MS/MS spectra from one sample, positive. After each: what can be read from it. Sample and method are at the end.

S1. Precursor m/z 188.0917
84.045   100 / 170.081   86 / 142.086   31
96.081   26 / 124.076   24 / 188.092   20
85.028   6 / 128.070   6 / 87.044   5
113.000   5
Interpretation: Level 3: related to the [M+H]+ ion of Aminoadipate, NC(CCCC(=O)O)C(=O)O, with +C2H2 (+26.0157 Da). So [M+H]+ of C8H13NO4. The link is tentative. Observed at 348 s.
Peak formulas, by exact mass: 188.092 precursor | 170.081 C8H12NO3+ | 142.086 C7H12NO2+ | 128.070 C6H10NO2+ | 124.076 C7H10NO+ | 96.081 C6H10N+ | 85.028 C4H5O2+ | 84.045 C4H6NO+

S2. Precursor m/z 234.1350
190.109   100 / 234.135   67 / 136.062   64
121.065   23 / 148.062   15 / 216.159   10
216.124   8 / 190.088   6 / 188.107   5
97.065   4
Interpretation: The ion is C11H16N5O+. Likely class: Imidazopyrimidines. (p = 0.99). Observed at 456 s.
Peak formulas, by exact mass: 234.135 precursor | 216.124 C11H14N5+ | 190.109 C9H12N5+ | 148.062 C6H6N5+ | 136.062 C5H6N5+ | 121.065 C8H9O+

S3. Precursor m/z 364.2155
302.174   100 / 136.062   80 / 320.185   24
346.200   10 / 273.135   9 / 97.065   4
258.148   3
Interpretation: No confident match or formula. Observed at 498 s.

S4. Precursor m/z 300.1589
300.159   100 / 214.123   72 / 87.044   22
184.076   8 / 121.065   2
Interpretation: The ion is C18H22NO3+. (p = 0.98). Observed at 490 s.
Peak formulas, by exact mass: 300.159 precursor | 214.123 C14H16NO+ | 184.076 C12H10NO+ | 87.044 C4H7O2+

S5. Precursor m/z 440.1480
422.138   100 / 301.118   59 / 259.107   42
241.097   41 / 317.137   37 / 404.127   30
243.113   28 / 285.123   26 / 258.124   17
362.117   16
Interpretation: C19H26N3O7S+; most likely C19H25N3O7S as [M+H]+. No structure assigned. (p = 0.81). Observed at 481 s.
Peak formulas, by exact mass: 422.138 C19H24N3O6S+ | 404.127 C19H22N3O5S+ | 362.117 C17H20N3O4S+ | 317.137 C16H19N3O4+• | 301.118 C16H17N2O4+ | 285.123 C16H17N2O3+ | 259.107 C14H15N2O3+ | 258.124 C14H16N3O2+ | 243.113 C14H15N2O2+ | 241.097 C14H13N2O2+

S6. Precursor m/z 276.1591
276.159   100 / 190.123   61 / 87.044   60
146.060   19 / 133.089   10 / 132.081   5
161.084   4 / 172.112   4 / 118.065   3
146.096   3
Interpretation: The ion is C16H22NO3+. (p = 0.99). Observed at 487 s.
Peak formulas, by exact mass: 276.159 precursor | 190.123 C12H16NO+ | 172.112 C12H14N+ | 146.096 C10H12N+ | 146.060 C9H8NO+ | 132.081 C9H10N+ | 118.065 C8H8N+ | 87.044 C4H7O2+

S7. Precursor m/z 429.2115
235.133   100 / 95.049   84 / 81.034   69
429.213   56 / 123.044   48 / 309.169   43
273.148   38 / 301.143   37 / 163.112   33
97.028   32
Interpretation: The ion is C21H33O9+. (p = 0.96). Observed at 503 s.
Peak formulas, by exact mass: 429.213 precursor | 309.169 C17H25O5+ | 301.143 C18H21O4+ | 235.133 C14H19O3+ | 163.112 C11H15O+ | 123.044 C7H7O2+ | 97.028 C5H5O2+ | 95.049 C6H7O+ | 81.034 C5H5O+

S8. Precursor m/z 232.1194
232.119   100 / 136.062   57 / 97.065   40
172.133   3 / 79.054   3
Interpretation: Best ion formula, uncertain: C11H14N5O+. (p = 0.74). Observed at 447 s.
Peak formulas, by exact mass: 232.119 precursor | 136.062 C5H6N5+ | 97.065 C6H9O+ | 79.054 C6H7+

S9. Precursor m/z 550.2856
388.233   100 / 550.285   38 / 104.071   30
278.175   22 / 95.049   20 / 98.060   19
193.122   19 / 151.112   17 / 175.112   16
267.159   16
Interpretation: The ion is C25H44NO12+. (p = 0.99). Observed at 477 s.
Peak formulas, by exact mass: 550.285 precursor | 388.233 C19H34NO7+ | 278.175 C16H24NO3+ | 267.159 C15H23O4+ | 193.122 C12H17O2+ | 175.112 C12H15O+ | 151.112 C10H15O+ | 104.071 C4H10NO2+ | 98.060 C5H8NO+ | 95.049 C6H7O+

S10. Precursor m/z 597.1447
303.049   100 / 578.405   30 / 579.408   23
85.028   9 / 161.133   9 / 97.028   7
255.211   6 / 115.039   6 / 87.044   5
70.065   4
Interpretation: The ion is C26H29O16+. Likely class: Flavonoids. (p = 1.00). Observed at 501 s.
Peak formulas, by exact mass: 303.049 C15H11O7+ | 161.133 C12H17+ | 115.039 C5H7O3+ | 97.028 C5H5O2+ | 87.044 C4H7O2+ | 85.028 C4H5O2+

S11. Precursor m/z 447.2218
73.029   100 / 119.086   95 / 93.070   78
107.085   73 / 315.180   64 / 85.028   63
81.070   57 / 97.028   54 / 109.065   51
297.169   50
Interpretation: The ion is C21H35O10+. (p = 0.98). Observed at 499 s.
Peak formulas, by exact mass: 315.180 C16H27O6+ | 297.169 C16H25O5+ | 119.086 C9H11+ | 109.065 C7H9O+ | 107.085 C8H11+ | 97.028 C5H5O2+ | 93.070 C7H9+ | 85.028 C4H5O2+ | 81.070 C6H9+ | 73.029 C3H5O2+

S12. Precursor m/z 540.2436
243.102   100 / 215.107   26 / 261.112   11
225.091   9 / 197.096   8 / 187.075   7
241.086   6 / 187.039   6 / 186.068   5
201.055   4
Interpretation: C26H38NO11+; most likely C26H34O11 as [M+NH4]+. No structure assigned. (p = 0.98). Observed at 476 s.
Peak formulas, by exact mass: 261.112 C15H17O4+ | 243.102 C15H15O3+ | 241.086 C15H13O3+ | 225.091 C15H13O2+ | 215.107 C14H15O2+ | 201.055 C12H9O3+ | 197.096 C14H13O+ | 187.075 C12H11O2+ | 187.039 C11H7O3+

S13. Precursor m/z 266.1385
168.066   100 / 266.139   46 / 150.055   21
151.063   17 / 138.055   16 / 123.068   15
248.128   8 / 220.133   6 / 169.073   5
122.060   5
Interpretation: The ion is C14H20NO4+. Likely class: Pyridines and derivatives. (p = 1.00). Observed at 465 s.
Peak formulas, by exact mass: 266.139 precursor | 248.128 C14H18NO3+ | 220.133 C13H18NO2+ | 168.066 C8H10NO3+ | 151.063 C8H9NO2+• | 150.055 C8H8NO2+ | 138.055 C7H8NO2+ | 123.068 C7H9NO+• | 122.060 C7H8NO+

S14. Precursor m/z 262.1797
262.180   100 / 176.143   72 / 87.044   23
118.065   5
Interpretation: The ion is C16H24NO2+. (p = 0.99). Observed at 507 s.
Peak formulas, by exact mass: 262.180 precursor | 176.143 C12H18N+ | 118.065 C8H8N+ | 87.044 C4H7O2+

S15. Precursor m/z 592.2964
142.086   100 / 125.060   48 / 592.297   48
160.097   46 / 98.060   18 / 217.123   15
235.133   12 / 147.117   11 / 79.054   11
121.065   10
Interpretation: Best ion formula, uncertain: C27H46NO13+. (p = 0.78). Observed at 476 s.
Peak formulas, by exact mass: 592.297 precursor | 235.133 C14H19O3+ | 217.123 C14H17O2+ | 160.097 C7H14NO3+ | 147.117 C11H15+ | 142.086 C7H12NO2+ | 125.060 C7H9O2+ | 121.065 C8H9O+ | 98.060 C5H8NO+ | 79.054 C6H7+

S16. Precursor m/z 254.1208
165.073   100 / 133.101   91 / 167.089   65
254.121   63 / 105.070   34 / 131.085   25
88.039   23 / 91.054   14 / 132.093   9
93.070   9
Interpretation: The ion is C13H20NO2S+. Likely class: Carboxylic acids and derivatives. (p = 0.94). Observed at 473 s.
Peak formulas, by exact mass: 254.121 precursor | 167.089 C10H15S+ | 165.073 C10H13S+ | 133.101 C10H13+ | 131.085 C10H11+ | 105.070 C8H9+ | 93.070 C7H9+ | 91.054 C7H7+ | 88.039 C3H6NO2+

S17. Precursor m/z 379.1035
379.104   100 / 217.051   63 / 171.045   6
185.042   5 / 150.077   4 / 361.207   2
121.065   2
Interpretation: C13H24NaO9S+; most likely C13H24O9S as [M+Na]+. No structure assigned. (p = 0.94). Observed at 478 s.
Peak formulas, by exact mass: 379.104 precursor | 217.051 C7H14NaO4S+ | 171.045 C6H12NaO2S+

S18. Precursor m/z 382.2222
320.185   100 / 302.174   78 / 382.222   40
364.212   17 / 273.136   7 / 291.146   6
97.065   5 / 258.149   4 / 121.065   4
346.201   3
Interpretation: The ion is C20H32NO6+. (p = 0.92). Observed at 498 s.
Peak formulas, by exact mass: 382.222 precursor | 364.212 C20H30NO5+ | 320.185 C18H26NO4+ | 302.174 C18H24NO3+ | 97.065 C6H9O+

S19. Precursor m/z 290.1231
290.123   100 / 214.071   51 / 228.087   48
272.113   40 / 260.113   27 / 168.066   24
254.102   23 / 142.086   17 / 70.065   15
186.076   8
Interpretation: C12H20NO7+; most likely C12H19NO7 as [M+H]+. No structure assigned. (p = 0.83). Observed at 377 s.
Candidates for C12H19NO7 [M+H]+, with the chance of each: COC1=C(NC(C(=O)O)C(C)O)CC(O)(CO)CC1=O (in silico), p=0.10 | something else, p=0.90
Peak formulas, by exact mass: 290.123 precursor | 272.113 C12H18NO6+ | 260.113 C11H18NO6+ | 254.102 C12H16NO5+ | 228.087 C10H14NO5+ | 214.071 C9H12NO5+ | 186.076 C8H12NO4+ | 168.066 C8H10NO3+ | 142.086 C7H12NO2+ | 70.065 C4H8N+

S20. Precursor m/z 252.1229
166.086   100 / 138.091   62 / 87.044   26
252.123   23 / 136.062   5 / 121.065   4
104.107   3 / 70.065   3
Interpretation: The ion is C13H18NO4+. (p = 1.00). Observed at 474 s.
Peak formulas, by exact mass: 252.123 precursor | 166.086 C9H12NO2+ | 138.091 C8H12NO+ | 121.065 C8H9O+ | 87.044 C4H7O2+

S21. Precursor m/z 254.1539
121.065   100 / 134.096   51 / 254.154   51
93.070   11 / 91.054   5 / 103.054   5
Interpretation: The ion is C17H20NO+. (p = 0.99). Observed at 490 s.
Peak formulas, by exact mass: 254.154 precursor | 134.096 C9H12N+ | 121.065 C8H9O+ | 103.054 C8H7+ | 93.070 C7H9+ | 91.054 C7H7+

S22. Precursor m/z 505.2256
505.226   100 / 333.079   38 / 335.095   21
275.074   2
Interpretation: C21H38NaO12+; most likely C21H38O12 as [M+Na]+. No structure assigned. Likely class: Fatty Acyls. (p = 0.95). Observed at 474 s.
Peak formulas, by exact mass: 505.226 precursor | 335.095 C11H20NaO10+ | 333.079 C11H18NaO10+ | 275.074 C9H16NaO8+

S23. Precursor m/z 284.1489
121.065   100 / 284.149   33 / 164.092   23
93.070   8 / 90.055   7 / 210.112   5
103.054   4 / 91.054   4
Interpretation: C14H22NO5+; most likely C14H21NO5 as [M+H]+. No structure assigned. (p = 0.93). Observed at 451 s.
Candidates for C14H21NO5 [M+H]+, with the chance of each: OCC1C(O)C(O)C(O)CN1CCc1ccc(O)cc1 (in silico), p=0.14 | something else, p=0.86
Peak formulas, by exact mass: 284.149 precursor | 210.112 C11H16NO3+ | 164.092 C6H14NO4+ | 121.065 C8H9O+ | 93.070 C7H9+ | 90.055 C3H8NO2+

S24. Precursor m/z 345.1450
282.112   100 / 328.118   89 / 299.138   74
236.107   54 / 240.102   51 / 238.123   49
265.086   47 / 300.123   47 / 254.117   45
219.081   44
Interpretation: C18H21N2O5+; most likely C18H20N2O5 as [M+H]+. No structure assigned. (p = 0.99). Observed at 438 s.
Candidates for C18H20N2O5 [M+H]+, with the chance of each: NC(Cc1cccc(-c2cc(CC(N)C(=O)O)ccc2O)c1)C(=O)O (in silico), p=0.09 | NC(Cc1ccccc1-c1cc(O)ccc1CC(N)C(=O)O)C(=O)O, p=0.04 | NC(Cc1ccc(-c2cc(CC(N)C(=O)O)ccc2O)cc1)C(=O)O (in silico), p=0.03 | something else, p=0.84
Peak formulas, by exact mass: 328.118 C18H18NO5+ | 300.123 C17H18NO4+ | 299.138 C17H19N2O3+ | 282.112 C17H16NO3+ | 265.086 C17H13O3+ | 254.117 C16H16NO2+ | 240.102 C15H14NO2+ | 238.123 C16H16NO+ | 236.107 C16H14NO+ | 219.081 C16H11O+

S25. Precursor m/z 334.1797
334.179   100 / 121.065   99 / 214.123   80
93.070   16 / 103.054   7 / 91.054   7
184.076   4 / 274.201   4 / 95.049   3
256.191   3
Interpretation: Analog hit: FA 8:2;O amide of tyramine | [M+H-H2O]+ | delta +76.0313 | +C6H4. That gives C22H24NO2+. The scaffold is a hypothesis. Observed at 509 s.
Peak formulas, by exact mass: 334.179 precursor | 214.123 C14H16NO+ | 121.065 C8H9O+ | 103.054 C8H7+ | 95.049 C6H7O+ | 93.070 C7H9+ | 91.054 C7H7+

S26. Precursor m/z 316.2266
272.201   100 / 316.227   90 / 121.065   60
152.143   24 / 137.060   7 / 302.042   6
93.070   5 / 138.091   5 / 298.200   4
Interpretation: The ion is C20H30NO2+. (p = 0.98). Observed at 509 s.
Peak formulas, by exact mass: 316.227 precursor | 272.201 C18H26NO+ | 152.143 C10H18N+ | 138.091 C8H12NO+ | 137.060 C8H9O2+ | 121.065 C8H9O+ | 93.070 C7H9+

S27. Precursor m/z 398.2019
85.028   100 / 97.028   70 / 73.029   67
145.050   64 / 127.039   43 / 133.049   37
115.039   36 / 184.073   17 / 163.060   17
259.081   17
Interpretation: The ion is C16H32NO10+. (p = 1.00). Observed at 481 s.
Peak formulas, by exact mass: 184.073 C9H12O4+• | 163.060 C6H11O5+ | 145.050 C6H9O4+ | 133.049 C5H9O4+ | 127.039 C6H7O3+ | 115.039 C5H7O3+ | 97.028 C5H5O2+ | 85.028 C4H5O2+ | 73.029 C3H5O2+

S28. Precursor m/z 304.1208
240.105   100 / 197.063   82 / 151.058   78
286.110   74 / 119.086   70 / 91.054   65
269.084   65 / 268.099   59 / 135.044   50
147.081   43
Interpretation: The ion is C13H22NO5S+. (p = 0.96). Observed at 468 s.
Peak formulas, by exact mass: 269.084 C13H17O4S+ | 268.099 C13H18NO3S+ | 240.105 C12H18NO2S+ | 197.063 C10H13O2S+ | 151.058 C9H11S+ | 147.081 C10H11O+ | 135.044 C8H7O2+ | 119.086 C9H11+ | 91.054 C7H7+

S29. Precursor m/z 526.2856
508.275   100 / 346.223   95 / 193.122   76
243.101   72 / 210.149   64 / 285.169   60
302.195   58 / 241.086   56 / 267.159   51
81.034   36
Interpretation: The ion is C23H44NO12+. (p = 0.98). Observed at 457 s.
Peak formulas, by exact mass: 508.275 C23H42NO11+ | 346.223 C17H32NO6+ | 302.195 C15H28NO5+ | 285.169 C15H25O5+ | 267.159 C15H23O4+ | 243.101 C15H15O3+ | 241.086 C15H13O3+ | 210.149 C12H20NO2+ | 193.122 C12H17O2+ | 81.034 C5H5O+

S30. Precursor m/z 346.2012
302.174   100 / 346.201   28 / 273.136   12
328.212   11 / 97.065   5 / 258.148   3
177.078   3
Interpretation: The ion is C20H28NO4+. (p = 1.00). Observed at 500 s.
Peak formulas, by exact mass: 346.201 precursor | 302.174 C18H24NO3+ | 273.136 C16H19NO3+• | 97.065 C6H9O+

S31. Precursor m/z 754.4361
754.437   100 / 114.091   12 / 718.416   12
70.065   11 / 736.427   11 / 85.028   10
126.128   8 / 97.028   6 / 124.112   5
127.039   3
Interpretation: C39H64NO13+; most likely C39H63NO13 as [M+H]+. No structure assigned. (p = 0.99). Observed at 500 s.
Candidates for C39H63NO13 [M+H]+, with the chance of each: CC1CCC2(NC1)OC1CC3C4CC=C5CC(OC6OC(CO)C(OC7OC(CO)C(O)C(O)C7O)C(O)C6O)CCC5(C)C4CC(O)C3(C)C1C2C (in silico), p=0.15 | something else, p=0.85
Peak formulas, by exact mass: 754.437 precursor | 736.427 C39H62NO12+ | 718.416 C39H60NO11+ | 127.039 C6H7O3+ | 126.128 C8H16N+ | 124.112 C8H14N+ | 114.091 C6H12NO+ | 97.028 C5H5O2+ | 85.028 C4H5O2+ | 70.065 C4H8N+

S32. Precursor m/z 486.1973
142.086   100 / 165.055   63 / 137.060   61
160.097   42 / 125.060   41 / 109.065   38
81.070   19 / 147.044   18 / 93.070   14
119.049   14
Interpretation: The ion is C22H32NO11+. (p = 0.95). Observed at 465 s.
Peak formulas, by exact mass: 165.055 C9H9O3+ | 160.097 C7H14NO3+ | 147.044 C9H7O2+ | 142.086 C7H12NO2+ | 137.060 C8H9O2+ | 125.060 C7H9O2+ | 119.049 C8H7O+ | 109.065 C7H9O+ | 93.070 C7H9+ | 81.070 C6H9+

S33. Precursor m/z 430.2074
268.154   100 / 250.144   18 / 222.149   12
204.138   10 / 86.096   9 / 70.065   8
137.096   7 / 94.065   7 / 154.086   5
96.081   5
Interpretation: The ion is C20H32NO9+. (p = 0.99). Observed at 468 s.
Peak formulas, by exact mass: 268.154 C14H22NO4+ | 250.144 C14H20NO3+ | 222.149 C13H20NO2+ | 204.138 C13H18NO+ | 154.086 C8H12NO2+ | 137.096 C9H13O+ | 96.081 C6H10N+ | 94.065 C6H8N+ | 86.096 C5H12N+ | 70.065 C4H8N+

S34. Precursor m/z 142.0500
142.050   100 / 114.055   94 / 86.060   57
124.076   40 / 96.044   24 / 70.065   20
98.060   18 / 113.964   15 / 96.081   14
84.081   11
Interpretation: The ion is C6H8NO3+. Another ion of the same compound would help confirm this. (p = 0.92). Observed at 366 s.
Peak formulas, by exact mass: 142.050 precursor | 114.055 C5H8NO2+ | 98.060 C5H8NO+ | 96.044 C5H6NO+ | 86.060 C4H8NO+ | 70.065 C4H8N+

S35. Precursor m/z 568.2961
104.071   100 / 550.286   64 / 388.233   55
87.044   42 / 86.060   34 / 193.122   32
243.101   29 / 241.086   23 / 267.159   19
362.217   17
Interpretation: The ion is C25H46NO13+. (p = 0.97). Observed at 462 s.
Peak formulas, by exact mass: 550.286 C25H44NO12+ | 388.233 C19H34NO7+ | 362.217 C17H32NO7+ | 267.159 C15H23O4+ | 243.101 C15H15O3+ | 241.086 C15H13O3+ | 193.122 C12H17O2+ | 104.071 C4H10NO2+ | 87.044 C4H7O2+ | 86.060 C4H8NO+

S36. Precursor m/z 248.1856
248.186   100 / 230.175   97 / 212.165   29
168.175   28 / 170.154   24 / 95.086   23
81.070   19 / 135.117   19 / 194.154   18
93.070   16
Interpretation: C12H26NO4+; most likely C12H25NO4 as [M+H]+. No structure assigned. (p = 0.99). Observed at 447 s.
Peak formulas, by exact mass: 248.186 precursor | 230.175 C12H24NO3+ | 212.165 C12H22NO2+ | 194.154 C12H20NO+ | 170.154 C10H20NO+ | 168.175 C11H22N+ | 135.117 C10H15+ | 95.086 C7H11+ | 93.070 C7H9+ | 81.070 C6H9+

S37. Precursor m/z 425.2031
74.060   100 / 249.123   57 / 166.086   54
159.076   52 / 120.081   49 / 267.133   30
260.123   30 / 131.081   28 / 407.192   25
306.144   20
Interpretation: C19H29N4O7+; most likely C19H28N4O7 as [M+H]+. No structure assigned. (p = 1.00). Observed at 459 s.
Candidates for C19H28N4O7 [M+H]+, with the chance of each: CC(O)C(N)C(=O)NCC(=O)NC(C(=O)NC(Cc1ccccc1)C(=O)O)C(C)O (in silico), p=0.11 | CC(O)C(NC(=O)CN)C(=O)NC(C(=O)NC(Cc1ccccc1)C(=O)O)C(C)O (in silico), p=0.04 | something else, p=0.85
Peak formulas, by exact mass: 407.192 C19H27N4O6+ | 306.144 C15H20N3O4+ | 267.133 C13H19N2O4+ | 249.123 C13H17N2O3+ | 166.086 C9H12NO2+ | 159.076 C6H11N2O3+ | 131.081 C5H11N2O2+ | 120.081 C8H10N+ | 74.060 C3H8NO+

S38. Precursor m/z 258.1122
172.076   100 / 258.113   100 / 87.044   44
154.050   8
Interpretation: The ion is C15H16NO3+. (p = 1.00). Observed at 452 s.
Peak formulas, by exact mass: 258.113 precursor | 172.076 C11H10NO+ | 154.050 C7H8NO3+ | 87.044 C4H7O2+

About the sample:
Source: Solanum lycopersicum
MS platform: Q Exactive
Preparation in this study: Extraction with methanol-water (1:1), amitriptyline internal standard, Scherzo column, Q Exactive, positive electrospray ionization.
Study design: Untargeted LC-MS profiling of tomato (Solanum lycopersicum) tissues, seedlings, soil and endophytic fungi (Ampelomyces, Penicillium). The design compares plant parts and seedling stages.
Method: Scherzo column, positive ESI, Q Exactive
Extract: methanol-water (1:1)
Material: Leaves
Project: Tomato Endophyte Positive Mode
